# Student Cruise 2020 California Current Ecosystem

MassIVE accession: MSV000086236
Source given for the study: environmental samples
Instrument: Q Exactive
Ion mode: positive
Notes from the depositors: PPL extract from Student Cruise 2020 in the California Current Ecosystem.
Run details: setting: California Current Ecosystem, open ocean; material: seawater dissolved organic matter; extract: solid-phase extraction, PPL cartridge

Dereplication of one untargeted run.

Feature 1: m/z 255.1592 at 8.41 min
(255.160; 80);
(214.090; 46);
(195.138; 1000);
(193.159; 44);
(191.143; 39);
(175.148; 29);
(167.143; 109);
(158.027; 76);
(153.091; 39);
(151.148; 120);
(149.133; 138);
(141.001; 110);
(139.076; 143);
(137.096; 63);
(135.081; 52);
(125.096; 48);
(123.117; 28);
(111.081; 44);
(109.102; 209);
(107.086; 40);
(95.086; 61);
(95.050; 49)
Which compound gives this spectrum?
Ion formula C14H23O4+; adduct and structure open. (p = 0.99).
Peak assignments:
95.050 = C6H7O+ (loss of C8H16O3)
95.086 = C7H11+ (loss of C7H12O4)
107.086 = C8H11+ (loss of C6H12O4)
109.102 = C8H13+ (loss of C6H10O4)
111.081 = C7H11O+ (loss of C7H12O3)
125.096 = C8H13O+ (loss of C6H10O3)
135.081 = C9H11O+ (loss of C5H12O3)
137.096 = C9H13O+ (loss of C5H10O3)
139.076 = C8H11O2+ (loss of C6H12O2)
149.133 = C11H17+ (loss of C3H6O4)
151.148 = C11H19+ (loss of C3H4O4)
167.143 = C11H19O+ (loss of C3H4O3)
193.159 = C13H21O+ (loss of CH2O3)
195.138 = C12H19O2+ (loss of C2H4O2)
255.160 = C14H23O4+ (precursor)

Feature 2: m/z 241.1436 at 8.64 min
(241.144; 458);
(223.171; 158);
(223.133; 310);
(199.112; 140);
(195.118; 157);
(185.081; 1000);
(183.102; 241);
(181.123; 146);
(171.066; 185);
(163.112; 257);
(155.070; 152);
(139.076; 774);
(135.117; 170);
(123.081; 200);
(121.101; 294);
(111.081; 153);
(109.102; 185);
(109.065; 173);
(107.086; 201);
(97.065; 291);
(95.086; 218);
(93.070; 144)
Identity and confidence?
Ion C13H21O4+, likely [M+H]+ of C13H20O4; structure open. (p = 0.87).
Peak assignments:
93.070 = C7H9+ (loss of C6H12O4)
95.086 = C7H11+ (loss of C6H10O4)
97.065 = C6H9O+ (loss of C7H12O3)
107.086 = C8H11+ (loss of C5H10O4)
109.065 = C7H9O+ (loss of C6H12O3)
109.102 = C8H13+ (loss of C5H8O4)
111.081 = C7H11O+ (loss of C6H10O3)
121.101 = C9H13+ (loss of C4H8O4)
123.081 = C8H11O+ (loss of C5H10O3)
135.117 = C10H15+ (loss of C3H6O4)
139.076 = C8H11O2+ (loss of C5H10O2)
155.070 = C8H11O3+ (loss of C5H10O)
163.112 = C11H15O+ (loss of C2H6O3)
171.066 = C8H11O4+ (loss of C5H10)
181.123 = C11H17O2+ (loss of C2H4O2)
183.102 = C10H15O3+ (loss of C3H6O)
185.081 = C9H13O4+ (loss of C4H8)
223.133 = C13H19O3+ (loss of H2O)
241.144 = C13H21O4+ (precursor)

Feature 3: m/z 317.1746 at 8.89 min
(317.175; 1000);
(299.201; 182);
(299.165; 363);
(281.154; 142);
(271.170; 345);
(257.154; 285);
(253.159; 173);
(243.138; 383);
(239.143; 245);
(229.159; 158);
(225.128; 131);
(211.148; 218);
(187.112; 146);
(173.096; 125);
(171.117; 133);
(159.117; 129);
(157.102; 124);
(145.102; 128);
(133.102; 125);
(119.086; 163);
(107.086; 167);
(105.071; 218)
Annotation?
Ion formula C19H25O4+; adduct and structure open. (p = 1.00).
Peak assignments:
105.071 = C8H9+
107.086 = C8H11+
119.086 = C9H11+ (loss of C10H14O4)
157.102 = C12H13+ (loss of C7H12O4)
159.117 = C12H15+ (loss of C7H10O4)
171.117 = C13H15+ (loss of C6H10O4)
173.096 = C12H13O+ (loss of C7H12O3)
187.112 = C13H15O+ (loss of C6H10O3)
211.148 = C16H19+ (loss of C3H6O4)
225.128 = C16H17O+ (loss of C3H8O3)
229.159 = C16H21O+ (loss of C3H4O3)
243.138 = C16H19O2+ (loss of C3H6O2)
253.159 = C18H21O+ (loss of CH2O2 + H2O)
257.154 = C17H21O2+ (loss of C2H4O2)
271.170 = C18H23O2+ (loss of CH2O2)
281.154 = C19H21O2+ (loss of 2 H2O)
299.165 = C19H23O3+ (loss of H2O)
317.175 = C19H25O4+ (precursor)

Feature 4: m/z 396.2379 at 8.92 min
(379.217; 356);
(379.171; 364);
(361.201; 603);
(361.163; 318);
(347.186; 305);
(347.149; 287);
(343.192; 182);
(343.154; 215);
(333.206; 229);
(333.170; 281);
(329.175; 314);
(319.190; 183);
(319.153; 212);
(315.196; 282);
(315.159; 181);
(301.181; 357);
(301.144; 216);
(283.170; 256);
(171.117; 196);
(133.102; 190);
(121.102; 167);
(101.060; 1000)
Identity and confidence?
Ion C21H34NO6+, likely [M+NH4]+ of C21H30O6; structure open. (p = 0.98).
Peak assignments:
101.060 = C5H9O2+
121.102 = C9H13+
171.117 = C13H15+
283.170 = C19H23O2+ (loss of C2H11NO4)
301.144 = C18H21O4+ (loss of C3H13NO2)
301.181 = C19H25O3+ (loss of C2H9NO3)
315.196 = C20H27O3+ (loss of CH7NO3)
329.175 = C20H25O4+ (loss of CH9NO2)
333.206 = C20H29O4+ (loss of CH5NO2)
343.192 = C21H27O4+ (loss of 2 H2O + NH3)
347.186 = C20H27O5+ (loss of CH7NO)
361.201 = C21H29O5+ (loss of H2O + NH3)

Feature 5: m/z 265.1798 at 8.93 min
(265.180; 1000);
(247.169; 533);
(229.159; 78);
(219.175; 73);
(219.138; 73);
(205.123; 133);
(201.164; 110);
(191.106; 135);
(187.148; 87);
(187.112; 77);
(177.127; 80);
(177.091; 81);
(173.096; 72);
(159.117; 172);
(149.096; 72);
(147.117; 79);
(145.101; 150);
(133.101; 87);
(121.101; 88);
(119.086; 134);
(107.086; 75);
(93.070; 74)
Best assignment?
Ion C16H25O3+, likely [M+H]+ of C16H24O3; structure open. (p = 0.85).
Peak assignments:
93.070 = C7H9+ (loss of C9H16O3)
107.086 = C8H11+ (loss of C8H14O3)
119.086 = C9H11+ (loss of C7H14O3)
121.101 = C9H13+ (loss of C7H12O3)
147.117 = C11H15+ (loss of C5H10O3)
149.096 = C10H13O+ (loss of C6H12O2)
159.117 = C12H15+ (loss of C4H10O3)
177.091 = C11H13O2+ (loss of C5H12O)
177.127 = C12H17O+ (loss of C4H8O2)
187.112 = C13H15O+ (loss of C3H10O2)
187.148 = C14H19+ (loss of C2H6O3)
191.106 = C12H15O2+ (loss of C4H10O)
201.164 = C15H21+ (loss of CH2O2 + H2O)
205.123 = C13H17O2+ (loss of C3H8O)
219.138 = C14H19O2+ (loss of C2H6O)
219.175 = C15H23O+ (loss of CH2O2)
229.159 = C16H21O+ (loss of 2 H2O)
247.169 = C16H23O2+ (loss of H2O)
265.180 = C16H25O3+ (precursor)

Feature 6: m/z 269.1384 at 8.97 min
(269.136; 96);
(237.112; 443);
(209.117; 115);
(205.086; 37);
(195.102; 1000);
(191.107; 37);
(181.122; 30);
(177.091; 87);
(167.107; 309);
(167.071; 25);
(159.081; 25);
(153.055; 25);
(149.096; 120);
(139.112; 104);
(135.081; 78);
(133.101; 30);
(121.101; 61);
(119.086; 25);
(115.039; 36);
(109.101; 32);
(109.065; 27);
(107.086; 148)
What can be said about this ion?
Ion C14H21O5+, likely [M+H]+ of C14H20O5; structure open. (p = 0.97).
Peak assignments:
107.086 = C8H11+ (loss of C6H10O5)
121.101 = C9H13+ (loss of C5H8O5)
135.081 = C9H11O+ (loss of C5H10O4)
139.112 = C9H15O+ (loss of C5H6O4)
149.096 = C10H13O+ (loss of C4H8O4)
167.107 = C10H15O2+ (loss of C4H6O3)
177.091 = C11H13O2+ (loss of C3H8O3)
195.102 = C11H15O3+ (loss of C3H6O2)
209.117 = C12H17O3+ (loss of C2H4O2)
237.112 = C13H17O4+ (loss of CH4O)

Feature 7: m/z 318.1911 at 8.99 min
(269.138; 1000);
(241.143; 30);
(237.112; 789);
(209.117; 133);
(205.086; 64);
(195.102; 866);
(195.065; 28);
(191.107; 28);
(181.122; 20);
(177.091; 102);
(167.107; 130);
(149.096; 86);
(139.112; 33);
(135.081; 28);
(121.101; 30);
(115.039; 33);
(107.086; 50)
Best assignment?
Ion C15H28NO6+, likely [M+NH4]+ of C15H24O6; structure open. (p = 0.99).
Peak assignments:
107.086 = C8H11+
149.096 = C10H13O+ (loss of C5H15NO5)
167.107 = C10H15O2+ (loss of C5H13NO4)
205.086 = C12H13O3+ (loss of C3H15NO3)
209.117 = C12H17O3+ (loss of C3H11NO3)
237.112 = C13H17O4+ (loss of C2H11NO2)
269.138 = C14H21O5+ (loss of CH7NO)

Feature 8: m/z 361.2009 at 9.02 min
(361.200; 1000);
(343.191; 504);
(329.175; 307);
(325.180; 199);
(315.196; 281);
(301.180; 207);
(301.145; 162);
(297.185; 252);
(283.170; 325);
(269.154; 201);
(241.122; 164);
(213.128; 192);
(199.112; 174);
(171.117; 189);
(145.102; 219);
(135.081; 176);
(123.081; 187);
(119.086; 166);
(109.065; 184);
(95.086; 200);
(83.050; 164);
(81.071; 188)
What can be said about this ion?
Ion formula C21H29O5+; adduct and structure open. (p = 1.00).
Peak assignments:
81.071 = C6H9+
83.050 = C5H7O+
95.086 = C7H11+
109.065 = C7H9O+
119.086 = C9H11+
123.081 = C8H11O+
135.081 = C9H11O+
171.117 = C13H15+ (loss of C8H14O5)
199.112 = C14H15O+ (loss of C7H14O4)
213.128 = C15H17O+ (loss of C6H12O4)
241.122 = C16H17O2+ (loss of C5H12O3)
269.154 = C18H21O2+ (loss of C3H8O3)
283.170 = C19H23O2+ (loss of C2H6O3)
297.185 = C20H25O2+ (loss of CH2O2 + H2O)
301.145 = C18H21O4+ (loss of C3H8O)
301.180 = C19H25O3+ (loss of C2H4O2)
315.196 = C20H27O3+ (loss of CH2O2)
325.180 = C21H25O3+ (loss of 2 H2O)
329.175 = C20H25O4+ (loss of CH4O)
343.191 = C21H27O4+ (loss of H2O)
361.200 = C21H29O5+ (precursor)
